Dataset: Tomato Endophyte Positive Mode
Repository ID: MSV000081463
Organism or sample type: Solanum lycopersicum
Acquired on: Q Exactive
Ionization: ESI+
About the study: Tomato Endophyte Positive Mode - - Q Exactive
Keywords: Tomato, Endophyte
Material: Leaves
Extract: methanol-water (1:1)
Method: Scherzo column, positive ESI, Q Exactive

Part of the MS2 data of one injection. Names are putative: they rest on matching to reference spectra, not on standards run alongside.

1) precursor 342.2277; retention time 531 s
86.0601 3305 "C4H8NO+"; 87.0442 3327 "C4H7O2+"; 91.0542 4506 "C7H7+"; 95.0491 6235 "C6H7O+"; 98.0601 3791 "C5H8NO+"; 104.0706 9999 "C4H10NO2+"; 105.0699 3476 "C8H9+"; 107.0491 2403 "C7H7O+"; 129.0697 3779 "C10H9+"; 133.1013 4423 "C10H13+"; 135.0803 3452 "C9H11O+"; 147.1168 3388 "C11H15+"; 149.0963 2912 "C10H13O+"; 151.1119 4785 "C10H15O+"; 175.1118 5082 "C12H15O+"; 193.1225 5927 "C12H17O2+"; 278.1748 6044 "C16H24NO3+"; 342.2280 9496 "C18H32NO5+ (precursor)"
Annotation: Tentative composition C18H32NO5+.

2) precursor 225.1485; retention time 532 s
81.0700 1627 "C6H9+"; 85.0285 9999 "C4H5O2+"; 93.0699 309; 95.0855 525 "C7H11+"; 105.0698 302; 107.0855 353; 109.1012 1176 "C8H13+"; 119.0855 337; 121.1012 989 "C9H13+"; 123.1168 9306 "C9H15+"; 125.0597 607 "C7H9O2+"; 147.1167 343; 149.0961 956 "C10H13O+"; 165.1272 290; 167.1068 315; 189.1273 550 "C13H17O+"; 207.1380 1776 "C13H19O2+"; 225.1475 385 "C13H21O3+ (precursor)"
Annotation: The ion is C13H21O3+.

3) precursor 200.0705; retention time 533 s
128.0620 743; 129.0698 5102 "C10H9+"; 157.0649 9999 "C11H9O+"; 182.0601 3874 "C12H8NO+"; 200.0705 9716 "C12H10NO2+ (precursor)"
Annotation: The ion is C12H10NO2+.

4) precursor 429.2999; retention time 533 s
81.0336 1653 "C5H5O+"; 81.0700 1149 "C6H9+"; 85.0285 3935 "C4H5O2+"; 87.0077 1067 "C3H3O3+"; 93.0699 1044 "C7H9+"; 95.0491 1406 "C6H7O+"; 97.0284 1465 "C5H5O2+"; 105.0182 1196 "C3H5O4+"; 105.0699 1027 "C8H9+"; 107.0855 1382 "C8H11+"; 109.0284 1919 "C6H5O2+"; 121.1011 1454 "C9H13+"; 127.0389 3625 "C6H7O3+"; 139.1117 3020 "C9H15O+"; 145.0495 1066 "C6H9O4+"; 145.1011 1783 "C11H13+"; 159.0289 1382; 163.1117 9999 "C11H15O+"
Annotation: Formula only (level 4): ion C27H41O4+; adduct uncertain.

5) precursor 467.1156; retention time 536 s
81.0702 222 "C6H9+"; 85.0285 203 "C4H5O2+"; 93.0700 209 "C7H9+"; 95.0490 200 "C6H7O+"; 107.0858 227 "C8H11+"; 109.0647 217 "C7H9O+"; 121.0649 289 "C8H9O+"; 185.0425 183 "C6H10NaO5+"; 219.0630 1400 "C10H12NaO4+"; 227.0526 589 "C8H12NaO6+"; 244.0924 188; 271.0420 967 "C9H12NaO8+"; 303.0497 366; 304.0525 556; 305.0546 512; 381.1154 1084 "C16H22NaO9+"; 423.1263 3935 "C18H24NaO10+"; 467.1163 9999 "C19H24NaO12+ (precursor)"
Annotation: Ion C19H24NaO12+, likely [M+Na]+ of C19H24O12; structure open.

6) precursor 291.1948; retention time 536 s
81.0700 3205 "C6H9+"; 83.0492 3659 "C5H7O+"; 85.0648 3928 "C5H9O+"; 95.0855 5146 "C7H11+"; 105.0698 2925 "C8H9+"; 107.0854 4089 "C8H11+"; 109.1011 3828 "C8H13+"; 119.0855 4133 "C9H11+"; 121.1011 3132 "C9H13+"; 125.0960 3620 "C8H13O+"; 133.1012 3049 "C10H13+"; 135.0803 5322 "C9H11O+"; 137.0961 3474 "C9H13O+"; 149.0961 2881 "C10H13O+"; 161.0961 3764 "C11H13O+"; 189.1273 3545 "C13H17O+"; 273.1844 6425 "C18H25O2+"; 291.1950 9999 "C18H27O3+ (precursor)"
Annotation: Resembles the [M+H-H2O]+ spectrum of FA 18:4;O (m/z 275.2006); the precursor differs by +O. Ion formula C18H27O3+. The link is tentative.

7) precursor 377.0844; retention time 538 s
81.0700 86; 105.0698 62; 119.0855 66; 121.0649 67; 135.0440 143; 145.0280 138; 145.1010 66; 163.0391 901 "C9H7O3+"; 164.0707 66; 179.0315 145; 185.0209 327 "C9H6NaO3+"; 197.0420 312 "C7H10NaO5+"; 203.0320 181; 215.0526 1306 "C7H12NaO6+"; 243.0880 264; 331.0781 239; 359.0739 1157 "C16H16NaO8+"; 377.0844 9999 "C16H18NaO9+ (precursor)"
Annotation: Level 3: C16H18O9 | [M+Na]+ | Chlorogenic Acid or isomer | O=C(C=Cc1ccc(O)c(O)c1)OC1CC(O)(C(=O)O)CC(O)C1O Ambiguous: Cryptochlorogenic acid (O=C(C=Cc1ccc(O)c(O)c1)OC1C(O)CC(O)(C(=O)O)CC1O) fits too.

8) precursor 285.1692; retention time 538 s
79.0544 2020 "C6H7+"; 81.0336 9999 "C5H5O+"; 81.0700 2639 "C6H9+"; 83.0856 3693 "C6H11+"; 85.0285 3308 "C4H5O2+"; 91.0542 2795 "C7H7+"; 93.0699 1628 "C7H9+"; 95.0491 4382 "C6H7O+"; 105.0699 2639 "C8H9+"; 111.0804 1594 "C7H11O+"; 119.0855 2649 "C9H11+"; 129.0698 1476 "C10H9+"; 147.1168 2441 "C11H15+"; 157.1012 2322 "C12H13+"; 175.1118 2849 "C12H15O+"; 193.1223 8193 "C12H17O2+"; 211.1329 2715 "C12H19O3+"; 285.1694 3210 "C15H25O5+ (precursor)"
Annotation: The ion is C15H25O5+.

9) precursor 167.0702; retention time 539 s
79.0544 531 "C6H7+"; 81.0701 267 "C6H9+"; 84.9598 1011; 93.0700 790 "C7H9+"; 102.9703 279; 105.0697 267 "C8H9+"; 107.0493 334 "C7H7O+"; 107.0855 789; 109.0648 312 "C7H9O+"; 110.0363 877 "C6H6O2+•"; 111.0441 424 "C6H7O2+"; 111.0805 234 "C7H11O+"; 121.0649 404 "C8H9O+"; 121.1012 1077; 123.0442 443 "C7H7O2+"; 125.0597 3025 "C7H9O2+"; 149.0962 398; 167.0704 9999 "C9H11O3+ (precursor)"
Annotation: Ion C9H11O3+, likely [M+H]+ of C9H10O3; structure open.

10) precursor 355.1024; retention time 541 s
89.0387 231 "C7H5+"; 117.0334 387 "C8H5O+"; 135.0440 1190 "C8H7O2+"; 145.0284 1153 "C9H5O2+"; 163.0390 9999 "C9H7O3+"
Annotation: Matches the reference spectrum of Chlorogenic Acid. Formula C16H18O9, ion [M+H]+, structure O=C(C=Cc1ccc(O)c(O)c1)OC1CC(O)(C(=O)O)CC(O)C1O. Alternative with the same formula: Cryptochlorogenic acid (O=C(C=Cc1ccc(O)c(O)c1)OC1C(O)CC(O)(C(=O)O)CC1O).

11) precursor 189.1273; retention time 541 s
91.0542 587 "C7H7+"; 105.0698 1302 "C8H9+"; 117.0700 453 "C9H9+"; 119.0855 1700 "C9H11+"; 129.0697 407 "C10H9+"; 131.0857 656 "C10H11+"; 133.1012 849 "C10H13+"; 141.0698 414 "C11H9+"; 143.0855 707 "C11H11+"; 145.1012 1926 "C11H13+"; 147.0804 727 "C10H11O+"; 147.1169 1803 "C11H15+"; 156.0934 4709 "C12H12+•"; 159.1168 1448 "C12H15+"; 161.0960 421 "C11H13O+"; 171.1168 7094 "C13H15+"; 174.1039 914 "C12H14O+•"; 189.1273 9999 "C13H17O+ (precursor)"
Annotation: The ion is C13H17O+.

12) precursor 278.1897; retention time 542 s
84.0808 1132 "C5H10N+"; 91.0542 4113 "C7H7+ benzyl/tropylium"; 105.0699 3320 "C8H9+"; 117.0698 3010 "C9H9+"; 129.0697 459 "C10H9+"; 141.0696 224 "C11H9+"; 155.0854 1059 "C12H11+"; 178.0775 502 "C14H10+•"; 179.0856 535 "C14H11+"; 191.0854 2058 "C15H11+"; 192.0934 152; 193.1013 244 "C15H13+"; 203.0849 298; 204.0932 298; 205.1013 949 "C16H13+"; 218.1093 1080 "C17H14+•"; 233.1324 3706 "C18H17+"; 278.1899 9999 "C20H24N+ (precursor)"
Annotation: Amitriptyline, C20H23N, [M+H]+, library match (level 2). SMILES CN(C)CCC=C1c2ccccc2CCc2ccccc21

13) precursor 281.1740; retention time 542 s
79.0544 9999 "C6H7+"; 81.0700 6269 "C6H9+"; 83.0493 3237 "C5H7O+"; 91.0542 6982 "C7H7+"; 93.0699 7655 "C7H9+"; 95.0491 3435 "C6H7O+"; 95.0855 4560 "C7H11+"; 105.0699 5673 "C8H9+"; 107.0855 2807 "C8H11+"; 119.0855 3916 "C9H11+"; 129.0698 2531 "C10H9+"; 133.1012 1942 "C10H13+"; 145.1012 1687 "C11H13+"; 147.1167 5737 "C11H15+"; 161.1325 2230 "C12H17+"; 171.1168 4304 "C13H15+"; 207.1378 1638 "C13H19O2+"; 281.1738 5043 "C16H25O4+ (precursor)"
Annotation: The ion is C16H25O4+.

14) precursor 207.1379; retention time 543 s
91.0542 2595 "C7H7+"; 93.0699 1583 "C7H9+"; 95.0855 9340 "C7H11+"; 105.0699 2012 "C8H9+"; 107.0855 2113 "C8H11+"; 119.0491 2575 "C8H7O+"; 119.0855 2907 "C9H11+"; 121.1011 1971 "C9H13+"; 123.0804 4663 "C8H11O+"; 147.0440 1889; 147.1168 2438 "C11H15+"; 149.0961 9999 "C10H13O+"; 161.1325 2356 "C12H17+"; 165.1275 1207 "C11H17O+"; 171.1169 955 "C13H15+"; 175.0390 1902; 189.1273 3508 "C13H17O+"; 207.1379 6147 "C13H19O2+ (precursor)"
Annotation: The ion is C13H19O2+.

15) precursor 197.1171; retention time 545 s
81.0700 367 "C6H9+"; 91.0542 954 "C7H7+"; 93.0699 1694 "C7H9+"; 95.0492 554 "C6H7O+"; 105.0699 1753 "C8H9+"; 107.0855 5751 "C8H11+"; 109.0648 452 "C7H9O+"; 109.1012 546 "C8H13+"; 119.0855 612 "C9H11+"; 121.0647 545 "C8H9O+"; 133.1012 5991 "C10H13+"; 135.1168 5556 "C10H15+"; 137.0597 530 "C8H9O2+"; 137.0960 443 "C9H13O+"; 151.1117 543 "C10H15O+"; 161.0961 3420 "C11H13O+"; 179.1067 9999 "C11H15O2+"; 197.1172 7216 "C11H17O3+ (precursor)"
Annotation: Level 2: Loliolide | C11H16O3 | [M+H]+ | CC1(C)CC(O)CC2(C)OC(=O)C=C12

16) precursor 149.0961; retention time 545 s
79.0544 684 "C6H7+"; 91.0542 2029 "C7H7+"; 93.0699 1786 "C7H9+"; 95.0490 327 "C6H7O+"; 103.0542 384 "C8H7+"; 105.0698 1717 "C8H9+"; 107.0491 200 "C7H7O+"; 107.0855 505 "C8H11+"; 109.0648 444 "C7H9O+"; 116.0620 707 "C9H8+•"; 119.0855 360 "C9H11+"; 121.0648 2976 "C8H9O+"; 121.1011 2788 "C9H13+"; 123.0804 472 "C8H11O+"; 129.0699 340; 131.0855 1699 "C10H11+"; 147.0804 242; 149.0961 9999 "C10H13O+ (precursor)"
Annotation: The ion is C10H13O+. May be an in-source fragment of 14.

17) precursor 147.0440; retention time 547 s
91.0542 5580 "C7H7+"; 105.0698 495; 119.0491 9999 "C8H7O+"; 119.0855 782; 123.9643 748; 147.0440 7382 "C9H7O2+ (precursor)"
Annotation: The ion is C9H7O2+.

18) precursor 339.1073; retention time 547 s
81.0699 209; 89.0385 238; 91.0542 689 "C7H7+"; 93.0699 210; 97.0284 271; 117.0334 752 "C8H5O+"; 119.0491 1813 "C8H7O+"; 127.0388 298; 145.0284 4421 "C9H5O2+"; 147.0440 9999 "C9H7O2+"; 149.0595 323; 175.0389 1021 "C10H7O3+"; 177.0546 9652 "C10H9O3+"; 207.0652 1933 "C11H11O4+"; 321.0964 271; 339.1112 303 "C16H19O8+ (precursor)"
Annotation: The ion is C16H19O8+.

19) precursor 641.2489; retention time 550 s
81.0699 811 "C6H9+"; 91.0542 1136 "C7H7+"; 93.0699 1367 "C7H9+"; 121.0647 6039 "C8H9O+"; 145.0283 1324 "C9H5O2+"; 162.0548 883 "C9H8NO2+"; 177.0546 2976 "C10H9O3+"; 201.0542 8622 "C12H9O3+"; 235.0752 874 "C16H11O2+"; 263.0700 1826 "C17H11O3+"; 265.0852 1758 "C17H13O3+"; 282.0879 2315 "C17H14O4+•"; 291.0646 1467 "C18H11O4+"; 297.1107 1670; 323.0910 9999 "C19H15O5+"; 460.1753 5644 "C27H26NO6+"; 486.1546 3137 "C28H24NO7+"; 488.1705 2375 "C28H26NO7+"
Annotation: Ion C36H37N2O9+, likely [M+H]+ of C36H36N2O9; structure open.

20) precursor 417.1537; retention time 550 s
117.0698 405 "C9H9+"; 123.0439 277; 145.0648 798 "C10H9O+"; 147.1167 295; 161.1325 1240 "C12H17+"; 167.0703 9999 "C9H11O3+"; 173.0597 1870 "C11H9O2+"; 181.0495 2480 "C9H9O4+"; 191.0703 438 "C11H11O3+"; 205.0861 359; 233.0807 768 "C13H13O4+"; 235.0963 357; 255.2108 466; 273.2207 395; 387.1440 1122 "C21H23O7+"; 398.3418 495; 399.3449 254; 417.1547 2342 "C22H25O8+ (precursor)"
Annotation: The ion is C22H25O8+.
Chance of each structure for C22H26O9 [M+H-H2O]+: Ciwujiatone, COc1cc(C(=O)C2COC(c3cc(OC)c(O)c(OC)c3)C2CO)cc(OC)c1O, p=0.22; not listed, p=0.78

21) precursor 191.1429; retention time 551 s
81.0700 1470 "C6H9+"; 91.0541 1467 "C7H7+"; 93.0698 1849 "C7H9+"; 95.0855 1767 "C7H11+"; 105.0698 2810 "C8H9+"; 107.0854 4196 "C8H11+"; 119.0854 1282 "C9H11+"; 121.0647 2409 "C8H9O+"; 121.1011 3181 "C9H13+"; 131.0855 3381 "C10H11+"; 133.1011 4936 "C10H13+"; 135.0803 2627 "C9H11O+"; 145.1011 3193 "C11H13+"; 147.1167 1544 "C11H15+"; 149.0961 2458 "C10H13O+"; 149.1324 1424 "C11H17+"; 173.1325 4165 "C13H17+"; 191.1430 9999 "C13H19O+ (precursor)"
Annotation: The ion is C13H19O+.

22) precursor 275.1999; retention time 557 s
79.0544 2436 "C6H7+"; 85.0648 3361 "C5H9O+"; 95.0855 1664 "C7H11+"; 105.0699 1766 "C8H9+"; 107.0855 2395 "C8H11+"; 109.1012 1689 "C8H13+"; 119.0855 2309 "C9H11+"; 121.1011 4189 "C9H13+"; 133.1011 2505 "C10H13+"; 137.0960 8085 "C9H13O+"; 145.1011 1715 "C11H13+"; 147.1167 1800 "C11H15+"; 149.0961 1675 "C10H13O+"; 173.1324 2729 "C13H17+"; 191.1430 1714 "C13H19O+"; 217.1588 2062 "C15H21O+"; 257.1897 2213 "C18H25O+"; 275.2001 9999 "C18H27O2+ (precursor)"
Annotation: The ion is C18H27O2+.

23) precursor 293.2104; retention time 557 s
81.0700 798 "C6H9+"; 93.0699 848 "C7H9+"; 95.0491 668 "C6H7O+"; 95.0854 757 "C7H11+"; 107.0855 1141 "C8H11+"; 109.1012 1052 "C8H13+"; 121.0647 655 "C8H9O+"; 121.1011 1953 "C9H13+"; 123.0440 1885 "C7H7O2+"; 125.0961 610 "C8H13O+"; 133.1012 637 "C10H13+"; 135.0803 810 "C9H11O+"; 147.0441 751 "C9H7O2+"; 149.0961 723 "C10H13O+"; 173.1324 673 "C13H17+"; 179.1066 1412 "C11H15O2+"; 275.2000 3432 "C18H27O2+"; 293.2104 9999 "C18H29O3+ (precursor)"
Annotation: The ion is C18H29O3+. May be an in-source fragment.

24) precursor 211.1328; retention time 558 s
79.0544 2400 "C6H7+"; 81.0336 9999 "C5H5O+"; 81.0700 3171 "C6H9+"; 83.0492 4572 "C5H7O+"; 83.0856 3884 "C6H11+"; 91.0542 3283 "C7H7+"; 93.0699 1694 "C7H9+"; 95.0491 3891 "C6H7O+"; 105.0698 2348 "C8H9+"; 119.0855 2243 "C9H11+"; 129.0697 1526 "C10H9+"; 131.0855 1544 "C10H11+"; 133.1011 1445 "C10H13+"; 147.1168 1854 "C11H15+"; 157.1012 2311 "C12H13+"; 175.1118 2130 "C12H15O+"; 193.1222 4509 "C12H17O2+"; 211.1323 2278 "C12H19O3+ (precursor)"
Annotation: Level 3: related to the [M+H-H2O]+ ion of Brassylic acid, O=C(O)CCCCCCCCCCCC(=O)O, with -CH4 (-16.0313 Da). Ion formula C12H19O3+. The formula is firmer than the structure.

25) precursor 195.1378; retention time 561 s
81.0700 849 "C6H9+"; 83.0492 792 "C5H7O+"; 93.0699 1485 "C7H9+"; 95.0855 2929 "C7H11+"; 107.0855 2470 "C8H11+"; 109.1011 1366 "C8H13+"; 119.0854 1070 "C9H11+"; 121.1011 1333 "C9H13+"; 133.1011 909 "C10H13+"; 135.0804 1499 "C9H11O+"; 135.1167 4035 "C10H15+"; 137.0960 9999 "C9H13O+"; 145.0283 1560; 149.1325 1247 "C11H17+"; 159.1168 2035 "C12H15+"; 177.0546 1833; 177.1273 3476 "C12H17O+"; 195.1378 1819 "C12H19O2+ (precursor)"
Annotation: The ion is C12H19O2+.

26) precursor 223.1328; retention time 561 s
81.0700 1727 "C6H9+"; 83.0492 1993 "C5H7O+"; 93.0699 6220 "C7H9+"; 95.0855 2289 "C7H11+"; 107.0855 4838 "C8H11+"; 121.0647 1825 "C8H9O+"; 121.1011 2254 "C9H13+"; 123.0804 1830 "C8H11O+"; 135.1167 6254 "C10H15+"; 137.0960 4052 "C9H13O+"; 139.0752 1940 "C8H11O2+"; 149.1325 1828 "C11H17+"; 159.1168 2844 "C12H15+"; 163.1117 4101 "C11H15O+"; 177.1274 9999 "C12H17O+"; 181.0859 4887 "C10H13O3+"; 205.1223 5224 "C13H17O2+"; 223.1330 9701 "C13H19O3+ (precursor)"
Annotation: The ion is C13H19O3+.

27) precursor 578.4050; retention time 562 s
70.0654 460 "C4H8N+"; 85.0285 447 "C4H5O2+"; 91.0390 340 "C3H7O3+"; 97.0284 390 "C5H5O2+"; 105.0697 329 "C8H9+"; 114.0913 344 "C6H12NO+"; 124.1120 363 "C8H14N+"; 126.1276 382 "C8H16N+"; 145.0284 723 "C9H5O2+"; 147.1167 734 "C11H15+"; 159.1168 418 "C12H15+"; 161.1324 1488 "C12H17+"; 173.1325 321 "C13H17+"; 177.0545 1894 "C10H9O3+"; 255.2104 1327 "C19H27+"; 330.1332 488; 560.3945 1069 "C33H54NO6+"; 578.4051 9999 "C33H56NO7+ (precursor)"
Annotation: The ion is C33H56NO7+.

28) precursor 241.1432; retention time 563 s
79.0544 4082 "C6H7+"; 81.0700 1982 "C6H9+"; 83.0856 1800 "C6H11+"; 93.0699 8905 "C7H9+"; 95.0855 2932 "C7H11+"; 107.0855 2946 "C8H11+"; 121.1011 9999 "C9H13+"; 131.0854 1844 "C10H11+"; 135.1167 2553 "C10H15+"; 137.0960 4096 "C9H13O+"; 149.0961 2749 "C10H13O+"; 177.1273 5014 "C12H17O+"; 181.0859 1485 "C10H13O3+"; 195.0804 2257; 195.1378 3491 "C12H19O2+"; 223.0756 1766; 223.1327 1699 "C13H19O3+"; 241.1421 3193 "C13H21O4+ (precursor)"
Annotation: Ion C13H21O4+, likely [M+H]+ of C13H20O4; structure open.

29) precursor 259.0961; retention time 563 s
141.0698 2086 "C11H9+"; 159.0805 1188 "C11H11O+"; 161.0597 2483 "C10H9O2+"; 163.0391 1086 "C9H7O3+"; 167.0856 1077 "C13H11+"; 169.0647 6240 "C12H9O+"; 173.0597 1362 "C11H9O2+"; 175.0390 2551 "C10H7O3+"; 187.0753 4445 "C12H11O2+"; 189.0909 1000 "C12H13O2+"; 195.0804 1728 "C14H11O+"; 197.0597 4128 "C13H9O2+"; 198.0675 972; 200.0467 5888 "C12H8O3+•"; 213.0909 1388 "C14H13O2+"; 215.0703 9999 "C13H11O3+"; 241.0858 1936 "C15H13O3+"; 259.0959 4731 "C15H15O4+ (precursor)"
Annotation: The ion is C15H15O4+.
